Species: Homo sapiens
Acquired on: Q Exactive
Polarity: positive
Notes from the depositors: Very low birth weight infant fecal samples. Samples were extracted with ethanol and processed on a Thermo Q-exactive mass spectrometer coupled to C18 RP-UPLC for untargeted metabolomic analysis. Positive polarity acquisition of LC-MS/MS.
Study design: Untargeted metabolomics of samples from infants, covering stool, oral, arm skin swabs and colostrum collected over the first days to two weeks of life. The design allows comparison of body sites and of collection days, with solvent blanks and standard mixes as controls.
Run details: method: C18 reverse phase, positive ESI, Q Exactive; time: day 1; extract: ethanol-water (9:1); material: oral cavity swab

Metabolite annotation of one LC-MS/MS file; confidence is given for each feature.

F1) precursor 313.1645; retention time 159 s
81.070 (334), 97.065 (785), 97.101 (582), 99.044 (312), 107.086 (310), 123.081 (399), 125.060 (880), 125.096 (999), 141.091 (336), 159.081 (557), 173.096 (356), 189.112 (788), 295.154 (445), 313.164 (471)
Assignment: Ion formula probably C16H25O6+. Estimated probability 0.56.
Annotated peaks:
m/z 81.070 C6H9+
m/z 97.065 C6H9O+
m/z 97.101 C7H13+
m/z 99.044 C5H7O2+
m/z 107.086 C8H11+
m/z 123.081 C8H11O+
m/z 125.060 C7H9O2+
m/z 125.096 C8H13O+
m/z 141.091 C8H13O2+
m/z 159.081 C11H11O+
m/z 189.112 C9H17O4+
m/z 295.154 C16H23O5+ (H2O lost)
m/z 313.164 precursor

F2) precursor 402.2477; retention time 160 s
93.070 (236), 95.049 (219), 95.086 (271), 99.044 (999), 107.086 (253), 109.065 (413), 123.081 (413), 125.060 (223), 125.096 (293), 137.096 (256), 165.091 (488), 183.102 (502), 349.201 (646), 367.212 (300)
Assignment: Likely formula C20H32O7 ([M+NH4]+, ion C20H36NO7+). Estimated probability 0.98.
Annotated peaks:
m/z 93.070 C7H9+
m/z 95.049 C6H7O+
m/z 95.086 C7H11+
m/z 99.044 C5H7O2+
m/z 107.086 C8H11+
m/z 109.065 C7H9O+
m/z 123.081 C8H11O+
m/z 125.060 C7H9O2+
m/z 125.096 C8H13O+
m/z 137.096 C9H13O+
m/z 165.091 C10H13O2+
m/z 183.102 C10H15O3+
m/z 349.201 C20H29O5+ (2 H2O + NH3 lost)
m/z 367.212 C20H31O6+ (H2O + NH3 lost)

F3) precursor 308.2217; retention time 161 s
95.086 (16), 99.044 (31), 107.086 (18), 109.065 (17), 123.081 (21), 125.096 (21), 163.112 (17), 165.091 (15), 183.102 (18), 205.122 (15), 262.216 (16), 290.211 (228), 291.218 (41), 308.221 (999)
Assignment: Composition C18H30NO3+; not identified further. Estimated probability 1.00.
Annotated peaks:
m/z 95.086 C7H11+
m/z 99.044 C5H7O2+
m/z 107.086 C8H11+
m/z 109.065 C7H9O+
m/z 123.081 C8H11O+
m/z 125.096 C8H13O+
m/z 163.112 C11H15O+
m/z 165.091 C10H13O2+
m/z 183.102 C10H15O3+
m/z 205.122 C13H17O2+
m/z 262.216 C17H28NO+ (CH2O2 lost)
m/z 290.211 C18H28NO2+ (H2O lost)
m/z 291.218 C18H29NO2+•
m/z 308.221 precursor

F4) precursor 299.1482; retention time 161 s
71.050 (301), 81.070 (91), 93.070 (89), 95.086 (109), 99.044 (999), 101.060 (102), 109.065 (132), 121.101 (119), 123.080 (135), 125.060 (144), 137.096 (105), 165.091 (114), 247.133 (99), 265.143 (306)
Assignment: Ion formula probably C15H23O6+. This ion alone may not settle the call. Estimated probability 0.89.
Annotated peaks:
m/z 71.050 C4H7O+
m/z 81.070 C6H9+
m/z 93.070 C7H9+
m/z 95.086 C7H11+
m/z 99.044 C5H7O2+
m/z 101.060 C5H9O2+
m/z 109.065 C7H9O+
m/z 121.101 C9H13+
m/z 123.080 C8H11O+
m/z 125.060 C7H9O2+
m/z 137.096 C9H13O+
m/z 165.091 C10H13O2+

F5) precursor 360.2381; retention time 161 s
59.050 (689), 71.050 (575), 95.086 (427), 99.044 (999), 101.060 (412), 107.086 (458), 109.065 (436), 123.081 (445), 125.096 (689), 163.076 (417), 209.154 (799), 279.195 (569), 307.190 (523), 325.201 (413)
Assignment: Likely formula C18H30O6 ([M+NH4]+, ion C18H34NO6+). Estimated probability 0.99.
Annotated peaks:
m/z 59.050 C3H7O+
m/z 71.050 C4H7O+
m/z 95.086 C7H11+
m/z 99.044 C5H7O2+
m/z 101.060 C5H9O2+
m/z 107.086 C8H11+
m/z 109.065 C7H9O+
m/z 123.081 C8H11O+
m/z 125.096 C8H13O+
m/z 163.076 C10H11O2+
m/z 209.154 C13H21O2+
m/z 279.195 C17H27O3+ (CH7NO3 lost)
m/z 307.190 C18H27O4+ (2 H2O + NH3 lost)
m/z 325.201 C18H29O5+ (H2O + NH3 lost)

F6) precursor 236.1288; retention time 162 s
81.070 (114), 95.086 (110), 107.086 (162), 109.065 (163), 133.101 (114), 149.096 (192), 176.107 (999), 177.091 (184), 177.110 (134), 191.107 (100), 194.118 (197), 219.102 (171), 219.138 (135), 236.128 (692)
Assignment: Composition C13H18NO3+; not identified further. Estimated probability 0.99.
Annotated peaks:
m/z 81.070 C6H9+
m/z 95.086 C7H11+
m/z 107.086 C8H11+
m/z 109.065 C7H9O+
m/z 133.101 C10H13+
m/z 149.096 C10H13O+ (C3H5NO2 lost)
m/z 176.107 C11H14NO+ (C2H4O2 lost)
m/z 177.091 C11H13O2+ (C2H5NO lost)
m/z 191.107 C12H15O2+ (CH3NO lost)
m/z 194.118 C11H16NO2+ (C2H2O lost)
m/z 219.102 C13H15O3+ (NH3 lost)
m/z 236.128 precursor

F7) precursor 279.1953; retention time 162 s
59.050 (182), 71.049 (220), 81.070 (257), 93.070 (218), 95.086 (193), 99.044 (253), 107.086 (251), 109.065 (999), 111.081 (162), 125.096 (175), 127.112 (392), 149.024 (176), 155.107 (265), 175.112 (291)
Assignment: Composition C17H27O3+; not identified further. Estimated probability 0.99.
Annotated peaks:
m/z 59.050 C3H7O+
m/z 71.049 C4H7O+
m/z 81.070 C6H9+
m/z 93.070 C7H9+
m/z 95.086 C7H11+
m/z 99.044 C5H7O2+
m/z 107.086 C8H11+
m/z 109.065 C7H9O+
m/z 111.081 C7H11O+
m/z 125.096 C8H13O+
m/z 127.112 C8H15O+
m/z 155.107 C9H15O2+
m/z 175.112 C12H15O+

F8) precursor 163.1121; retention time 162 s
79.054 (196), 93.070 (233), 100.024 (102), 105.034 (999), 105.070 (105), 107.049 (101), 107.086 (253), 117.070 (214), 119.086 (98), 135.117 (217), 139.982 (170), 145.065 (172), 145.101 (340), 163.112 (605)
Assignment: Composition C11H15O+; not identified further. Estimated probability 1.00.
Annotated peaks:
m/z 79.054 C6H7+ (C5H8O lost)
m/z 93.070 C7H9+ (C4H6O lost)
m/z 105.034 C7H5O+ (C4H10 lost)
m/z 105.070 C8H9+ (C3H6O lost)
m/z 107.049 C7H7O+ (C4H8 lost)
m/z 107.086 C8H11+ (C3H4O lost)
m/z 117.070 C9H9+ (C2H6O lost)
m/z 119.086 C9H11+ (C2H4O lost)
m/z 135.117 C10H15+ (CO lost)
m/z 145.101 C11H13+ (H2O lost)
m/z 163.112 precursor

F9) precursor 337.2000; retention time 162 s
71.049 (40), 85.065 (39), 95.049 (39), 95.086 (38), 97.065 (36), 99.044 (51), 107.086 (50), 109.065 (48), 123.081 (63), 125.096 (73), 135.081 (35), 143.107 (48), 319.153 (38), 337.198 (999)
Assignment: Unassigned.

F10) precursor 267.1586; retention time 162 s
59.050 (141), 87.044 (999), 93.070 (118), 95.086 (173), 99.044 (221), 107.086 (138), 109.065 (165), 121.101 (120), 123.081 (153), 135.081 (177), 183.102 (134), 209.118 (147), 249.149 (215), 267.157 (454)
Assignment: Composition C15H23O4+; not identified further. Estimated probability 0.94.
Annotated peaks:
m/z 59.050 C3H7O+
m/z 87.044 C4H7O2+
m/z 93.070 C7H9+
m/z 95.086 C7H11+
m/z 99.044 C5H7O2+
m/z 107.086 C8H11+
m/z 109.065 C7H9O+
m/z 121.101 C9H13+
m/z 123.081 C8H11O+
m/z 135.081 C9H11O+
m/z 183.102 C10H15O3+ (C5H8O lost)
m/z 209.118 C12H17O3+ (C3H6O lost)
m/z 249.149 C15H21O3+ (H2O lost)
m/z 267.157 precursor

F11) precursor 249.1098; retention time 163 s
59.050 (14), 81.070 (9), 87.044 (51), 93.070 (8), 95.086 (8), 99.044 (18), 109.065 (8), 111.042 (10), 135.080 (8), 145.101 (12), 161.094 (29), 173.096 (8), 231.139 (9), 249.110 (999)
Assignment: Likely formula C12H18O4 ([M+Na]+, ion C12H18NaO4+). Estimated probability 0.93.
Annotated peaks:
m/z 59.050 C3H7O+
m/z 81.070 C6H9+
m/z 87.044 C4H7O2+
m/z 93.070 C7H9+
m/z 95.086 C7H11+
m/z 99.044 C5H7O2+
m/z 109.065 C7H9O+
m/z 111.042 C4H8NaO2+
m/z 135.080 C9H11O+
m/z 145.101 C11H13+
m/z 161.094 C9H14NaO+ (C3H4O3 lost)
m/z 173.096 C12H13O+ (H5NaO3 lost)
m/z 249.110 precursor

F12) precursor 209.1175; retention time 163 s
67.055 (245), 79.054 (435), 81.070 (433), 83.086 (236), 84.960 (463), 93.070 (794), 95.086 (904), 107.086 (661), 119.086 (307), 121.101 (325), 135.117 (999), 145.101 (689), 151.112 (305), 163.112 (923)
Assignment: Composition C12H17O3+; not identified further. Estimated probability 1.00.
Annotated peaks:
m/z 67.055 C5H7+
m/z 79.054 C6H7+
m/z 81.070 C6H9+
m/z 83.086 C6H11+
m/z 93.070 C7H9+
m/z 95.086 C7H11+
m/z 107.086 C8H11+
m/z 119.086 C9H11+ (C3H6O3 lost)
m/z 121.101 C9H13+ (C3H4O3 lost)
m/z 135.117 C10H15+ (C2H2O3 lost)
m/z 145.101 C11H13+ (CH2O2 + H2O lost)
m/z 151.112 C10H15O+ (C2H2O2 lost)
m/z 163.112 C11H15O+ (CH2O2 lost)

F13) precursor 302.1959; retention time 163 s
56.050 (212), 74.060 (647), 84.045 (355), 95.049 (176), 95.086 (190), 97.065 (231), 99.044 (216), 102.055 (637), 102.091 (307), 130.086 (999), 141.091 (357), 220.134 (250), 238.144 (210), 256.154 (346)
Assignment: Composition C15H28NO5+; not identified further. Estimated probability 0.99.
Annotated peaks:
m/z 56.050 C3H6N+
m/z 74.060 C3H8NO+
m/z 84.045 C4H6NO+
m/z 95.049 C6H7O+
m/z 95.086 C7H11+
m/z 97.065 C6H9O+
m/z 99.044 C5H7O2+
m/z 102.055 C4H8NO2+
m/z 102.091 C5H12NO+
m/z 130.086 C6H12NO2+
m/z 141.091 C8H13O2+
m/z 220.134 C13H18NO2+ (C2H10O3 lost)
m/z 238.144 C13H20NO3+ (C2H8O2 lost)
m/z 256.154 C13H22NO4+ (C2H6O lost)

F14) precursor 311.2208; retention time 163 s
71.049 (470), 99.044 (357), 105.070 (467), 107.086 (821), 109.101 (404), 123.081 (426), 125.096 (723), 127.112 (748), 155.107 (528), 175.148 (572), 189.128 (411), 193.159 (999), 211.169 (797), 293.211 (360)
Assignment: Composition C18H31O4+; not identified further. Estimated probability 1.00.
Annotated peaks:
m/z 71.049 C4H7O+
m/z 99.044 C5H7O2+
m/z 105.070 C8H9+
m/z 107.086 C8H11+
m/z 109.101 C8H13+
m/z 123.081 C8H11O+
m/z 125.096 C8H13O+
m/z 127.112 C8H15O+
m/z 155.107 C9H15O2+
m/z 175.148 C13H19+
m/z 193.159 C13H21O+
m/z 211.169 C13H23O2+
m/z 293.211 C18H29O3+ (H2O lost)

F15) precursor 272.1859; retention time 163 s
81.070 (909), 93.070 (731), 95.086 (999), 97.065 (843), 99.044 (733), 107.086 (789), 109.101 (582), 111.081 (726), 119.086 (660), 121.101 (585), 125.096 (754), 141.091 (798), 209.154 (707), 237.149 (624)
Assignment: Composition C14H26NO4+; not identified further. Estimated probability 0.99.
Annotated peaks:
m/z 81.070 C6H9+
m/z 93.070 C7H9+
m/z 95.086 C7H11+
m/z 97.065 C6H9O+
m/z 99.044 C5H7O2+
m/z 107.086 C8H11+
m/z 109.101 C8H13+
m/z 111.081 C7H11O+
m/z 119.086 C9H11+
m/z 121.101 C9H13+
m/z 125.096 C8H13O+
m/z 141.091 C8H13O2+
m/z 209.154 C13H21O2+ (CH5NO2 lost)
m/z 237.149 C14H21O3+ (H2O + NH3 lost)

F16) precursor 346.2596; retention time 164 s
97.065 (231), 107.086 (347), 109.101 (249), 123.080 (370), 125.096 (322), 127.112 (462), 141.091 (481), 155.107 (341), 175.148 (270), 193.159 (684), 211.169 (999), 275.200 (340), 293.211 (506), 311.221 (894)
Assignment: Likely formula C18H32O5 ([M+NH4]+, ion C18H36NO5+). Estimated probability 0.92.
Annotated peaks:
m/z 97.065 C6H9O+
m/z 107.086 C8H11+
m/z 109.101 C8H13+
m/z 123.080 C8H11O+
m/z 125.096 C8H13O+
m/z 127.112 C8H15O+
m/z 141.091 C8H13O2+
m/z 155.107 C9H15O2+
m/z 175.148 C13H19+
m/z 211.169 C13H23O2+
m/z 275.200 C18H27O2+ (H9NO3 lost)
m/z 293.211 C18H29O3+ (2 H2O + NH3 lost)
m/z 311.221 C18H31O4+ (H2O + NH3 lost)

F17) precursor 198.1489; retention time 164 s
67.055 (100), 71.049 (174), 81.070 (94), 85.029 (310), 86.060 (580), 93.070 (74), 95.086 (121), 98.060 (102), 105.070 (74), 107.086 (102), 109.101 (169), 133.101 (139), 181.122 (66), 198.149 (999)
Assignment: Ion formula probably C11H20NO2+. Estimated probability 0.81.
Annotated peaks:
m/z 67.055 C5H7+
m/z 71.049 C4H7O+
m/z 81.070 C6H9+
m/z 85.029 C4H5O2+
m/z 86.060 C4H8NO+
m/z 93.070 C7H9+
m/z 95.086 C7H11+
m/z 98.060 C5H8NO+
m/z 105.070 C8H9+ (C3H11NO2 lost)
m/z 107.086 C8H11+ (C3H9NO2 lost)
m/z 109.101 C8H13+ (C3H7NO2 lost)
m/z 133.101 C10H13+ (CH7NO2 lost)
m/z 181.122 C11H17O2+ (NH3 lost)
m/z 198.149 precursor

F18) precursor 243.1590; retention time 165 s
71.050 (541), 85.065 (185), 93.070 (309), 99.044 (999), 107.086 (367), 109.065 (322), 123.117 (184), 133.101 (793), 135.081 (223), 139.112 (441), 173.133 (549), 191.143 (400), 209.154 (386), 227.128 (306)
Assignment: Likely formula C13H22O4 ([M+H]+, ion C13H23O4+). Estimated probability 0.90.
Annotated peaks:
m/z 71.050 C4H7O+
m/z 85.065 C5H9O+
m/z 93.070 C7H9+
m/z 99.044 C5H7O2+
m/z 107.086 C8H11+
m/z 109.065 C7H9O+
m/z 123.117 C9H15+
m/z 133.101 C10H13+
m/z 139.112 C9H15O+
m/z 227.128 C12H19O4+ (CH4 lost)

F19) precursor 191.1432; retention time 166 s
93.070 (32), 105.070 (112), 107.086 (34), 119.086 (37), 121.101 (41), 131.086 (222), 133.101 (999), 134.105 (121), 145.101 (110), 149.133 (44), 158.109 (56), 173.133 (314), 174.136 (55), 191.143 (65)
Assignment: Composition C13H19O+; not identified further. Estimated probability 1.00.
Annotated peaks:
m/z 105.070 C8H9+ (C5H10O lost)
m/z 121.101 C9H13+ (C4H6O lost)
m/z 131.086 C10H11+ (C3H8O lost)
m/z 133.101 C10H13+ (C3H6O lost)
m/z 145.101 C11H13+ (C2H6O lost)
m/z 149.133 C11H17+ (C2H2O lost)
m/z 173.133 C13H17+ (H2O lost)
m/z 191.143 precursor

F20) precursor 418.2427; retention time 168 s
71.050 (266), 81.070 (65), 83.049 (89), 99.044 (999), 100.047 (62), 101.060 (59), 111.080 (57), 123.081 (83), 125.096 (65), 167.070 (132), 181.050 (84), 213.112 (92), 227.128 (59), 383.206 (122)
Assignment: Likely formula C20H32O8 ([M+NH4]+, ion C20H36NO8+). Estimated probability 0.93.
Annotated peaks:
m/z 71.050 C4H7O+
m/z 81.070 C6H9+
m/z 83.049 C5H7O+
m/z 99.044 C5H7O2+
m/z 101.060 C5H9O2+
m/z 111.080 C7H11O+
m/z 123.081 C8H11O+
m/z 125.096 C8H13O+
m/z 167.070 C9H11O3+
m/z 181.050 C9H9O4+
m/z 213.112 C11H17O4+
m/z 227.128 C12H19O4+
m/z 383.206 C20H31O7+ (H2O + NH3 lost)

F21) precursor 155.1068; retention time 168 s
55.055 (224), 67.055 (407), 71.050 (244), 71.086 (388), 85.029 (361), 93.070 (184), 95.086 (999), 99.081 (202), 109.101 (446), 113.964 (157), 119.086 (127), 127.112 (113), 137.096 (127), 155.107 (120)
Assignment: Composition C9H15O2+; not identified further. Estimated probability 1.00.
Annotated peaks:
m/z 55.055 C4H7+
m/z 67.055 C5H7+ (C4H8O2 lost)
m/z 71.050 C4H7O+ (C5H8O lost)
m/z 71.086 C5H11+ (C4H4O2 lost)
m/z 85.029 C4H5O2+ (C5H10 lost)
m/z 93.070 C7H9+ (C2H6O2 lost)
m/z 95.086 C7H11+ (C2H4O2 lost)
m/z 99.081 C6H11O+ (C3H4O lost)
m/z 109.101 C8H13+ (CH2O2 lost)
m/z 119.086 C9H11+ (2 H2O lost)
m/z 127.112 C8H15O+ (CO lost)
m/z 137.096 C9H13O+ (H2O lost)
m/z 155.107 precursor

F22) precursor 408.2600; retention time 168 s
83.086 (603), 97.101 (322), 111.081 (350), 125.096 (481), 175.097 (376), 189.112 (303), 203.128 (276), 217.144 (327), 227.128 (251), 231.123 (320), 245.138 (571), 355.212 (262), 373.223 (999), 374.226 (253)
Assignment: Likely formula C19H34O8 ([M+NH4]+, ion C19H38NO8+). Estimated probability 0.99.
Annotated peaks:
m/z 83.086 C6H11+
m/z 97.101 C7H13+
m/z 111.081 C7H11O+
m/z 125.096 C8H13O+
m/z 175.097 C8H15O4+
m/z 189.112 C9H17O4+
m/z 203.128 C10H19O4+
m/z 217.144 C11H21O4+
m/z 231.123 C11H19O5+
m/z 245.138 C12H21O5+
m/z 355.212 C19H31O6+ (2 H2O + NH3 lost)
m/z 373.223 C19H33O7+ (H2O + NH3 lost)

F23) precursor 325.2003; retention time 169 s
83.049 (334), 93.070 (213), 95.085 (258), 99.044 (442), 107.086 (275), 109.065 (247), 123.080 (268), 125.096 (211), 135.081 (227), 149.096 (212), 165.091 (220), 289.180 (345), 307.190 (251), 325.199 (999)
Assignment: Composition C18H29O5+; not identified further. Estimated probability 1.00.
Annotated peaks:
m/z 83.049 C5H7O+
m/z 93.070 C7H9+
m/z 95.085 C7H11+
m/z 99.044 C5H7O2+
m/z 107.086 C8H11+
m/z 109.065 C7H9O+
m/z 123.080 C8H11O+
m/z 125.096 C8H13O+
m/z 135.081 C9H11O+
m/z 149.096 C10H13O+
m/z 165.091 C10H13O2+
m/z 289.180 C18H25O3+ (2 H2O lost)
m/z 307.190 C18H27O4+ (H2O lost)
m/z 325.199 precursor

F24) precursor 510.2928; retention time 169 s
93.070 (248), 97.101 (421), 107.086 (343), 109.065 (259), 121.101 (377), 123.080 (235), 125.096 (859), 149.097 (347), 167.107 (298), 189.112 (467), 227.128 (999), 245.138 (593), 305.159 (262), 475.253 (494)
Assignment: Likely formula C23H40O11 ([M+NH4]+, ion C23H44NO11+). Estimated probability 0.99.
Annotated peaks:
m/z 93.070 C7H9+
m/z 97.101 C7H13+
m/z 107.086 C8H11+
m/z 109.065 C7H9O+
m/z 121.101 C9H13+
m/z 123.080 C8H11O+
m/z 125.096 C8H13O+
m/z 149.097 C10H13O+
m/z 167.107 C10H15O2+
m/z 189.112 C9H17O4+
m/z 227.128 C12H19O4+
m/z 245.138 C12H21O5+
m/z 305.159 C14H25O7+
m/z 475.253 C23H39O10+ (H2O + NH3 lost)

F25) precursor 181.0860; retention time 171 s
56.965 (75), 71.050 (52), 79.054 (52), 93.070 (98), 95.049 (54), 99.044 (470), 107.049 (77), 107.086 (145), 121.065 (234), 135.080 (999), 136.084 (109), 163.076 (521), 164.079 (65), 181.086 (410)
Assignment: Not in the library, but it fragments like Phloroglucinol (Oc1cc(O)cc(O)c1) offset by +54.0470 = +C4H6. (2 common, 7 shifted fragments) That gives C10H12O3 ([M+H]+). Treat the relationship as a lead only.
Annotated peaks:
m/z 71.050 C4H7O+
m/z 99.044 C5H7O2+ (C5H6O lost)
m/z 107.086 C8H11+ (C2H2O3 lost)
m/z 121.065 C8H9O+ (C2H4O2 lost)
m/z 135.080 C9H11O+ (CH2O2 lost)
m/z 163.076 C10H11O2+ (H2O lost)
m/z 181.086 precursor

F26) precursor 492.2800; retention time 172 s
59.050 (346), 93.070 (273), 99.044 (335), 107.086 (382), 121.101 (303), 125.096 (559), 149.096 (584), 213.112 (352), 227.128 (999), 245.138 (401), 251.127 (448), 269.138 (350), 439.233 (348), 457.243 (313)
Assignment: Composition C23H42NO10+; not identified further. Estimated probability 0.93.
Annotated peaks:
m/z 59.050 C3H7O+
m/z 93.070 C7H9+
m/z 99.044 C5H7O2+
m/z 107.086 C8H11+
m/z 121.101 C9H13+
m/z 125.096 C8H13O+
m/z 149.096 C10H13O+
m/z 213.112 C11H17O4+
m/z 227.128 C12H19O4+
m/z 245.138 C12H21O5+
m/z 251.127 C14H19O4+
m/z 269.138 C14H21O5+
m/z 439.233 C23H35O8+ (2 H2O + NH3 lost)
m/z 457.243 C23H37O9+ (H2O + NH3 lost)

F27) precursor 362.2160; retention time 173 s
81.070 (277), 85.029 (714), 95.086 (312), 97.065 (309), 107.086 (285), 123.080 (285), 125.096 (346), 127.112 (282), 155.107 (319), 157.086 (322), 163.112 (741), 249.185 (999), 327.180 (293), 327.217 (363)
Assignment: Likely formula C17H28O7 ([M+NH4]+, ion C17H32NO7+). Estimated probability 0.92.
Chance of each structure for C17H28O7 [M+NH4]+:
Monic acid A, CC(=CC(=O)O)CC1OCC(CC2OC2C(C)C(C)O)C(O)C1O (28%)
something else (72%)
Annotated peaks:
m/z 81.070 C6H9+
m/z 85.029 C4H5O2+
m/z 95.086 C7H11+
m/z 97.065 C6H9O+
m/z 107.086 C8H11+
m/z 123.080 C8H11O+
m/z 125.096 C8H13O+
m/z 127.112 C8H15O+
m/z 155.107 C9H15O2+
m/z 157.086 C8H13O3+
m/z 163.112 C11H15O+
m/z 249.185 C16H25O2+
m/z 327.180 C17H27O6+ (H2O + NH3 lost)

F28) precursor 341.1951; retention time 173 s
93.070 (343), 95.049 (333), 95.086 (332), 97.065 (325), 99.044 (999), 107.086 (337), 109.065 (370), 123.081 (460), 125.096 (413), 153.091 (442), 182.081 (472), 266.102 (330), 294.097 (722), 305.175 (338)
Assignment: Composition C18H29O6+; not identified further. Estimated probability 0.95.
Annotated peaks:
m/z 93.070 C7H9+
m/z 95.049 C6H7O+
m/z 95.086 C7H11+
m/z 97.065 C6H9O+
m/z 99.044 C5H7O2+
m/z 107.086 C8H11+
m/z 109.065 C7H9O+
m/z 123.081 C8H11O+
m/z 125.096 C8H13O+
m/z 153.091 C9H13O2+
m/z 305.175 C18H25O4+ (2 H2O lost)

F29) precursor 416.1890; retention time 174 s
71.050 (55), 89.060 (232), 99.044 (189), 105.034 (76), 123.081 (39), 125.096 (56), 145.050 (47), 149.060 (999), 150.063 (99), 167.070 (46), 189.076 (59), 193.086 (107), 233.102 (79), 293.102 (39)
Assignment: Likely formula C19H26O9 ([M+NH4]+, ion C19H30NO9+). Class: Benzene and substituted derivatives. Estimated probability 0.94.
Chance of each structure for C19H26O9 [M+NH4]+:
O=C(CCC(=O)OCCOCCOC(=O)c1ccccc1)OCCOCCO (in silico) (11%)
something else (89%)
Annotated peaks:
m/z 71.050 C4H7O+
m/z 89.060 C4H9O2+
m/z 99.044 C5H7O2+
m/z 105.034 C7H5O+
m/z 125.096 C8H13O+
m/z 145.050 C6H9O4+
m/z 149.060 C9H9O2+
m/z 167.070 C9H11O3+
m/z 189.076 C8H13O5+
m/z 193.086 C11H13O3+
m/z 233.102 C10H17O6+

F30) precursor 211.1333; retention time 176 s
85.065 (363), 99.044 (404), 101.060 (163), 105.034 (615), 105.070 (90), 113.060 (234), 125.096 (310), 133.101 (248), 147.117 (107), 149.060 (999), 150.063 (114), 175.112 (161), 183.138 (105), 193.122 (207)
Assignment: Composition C12H19O3+; not identified further. Estimated probability 1.00.
Annotated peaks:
m/z 85.065 C5H9O+
m/z 99.044 C5H7O2+
m/z 101.060 C5H9O2+
m/z 105.034 C7H5O+
m/z 105.070 C8H9+
m/z 113.060 C6H9O2+ (C6H10O lost)
m/z 125.096 C8H13O+ (C4H6O2 lost)
m/z 133.101 C10H13+ (C2H6O3 lost)
m/z 147.117 C11H15+ (CH2O2 + H2O lost)
m/z 149.060 C9H9O2+ (C3H10O lost)
m/z 175.112 C12H15O+ (2 H2O lost)
m/z 183.138 C11H19O2+ (CO lost)
m/z 193.122 C12H17O2+ (H2O lost)
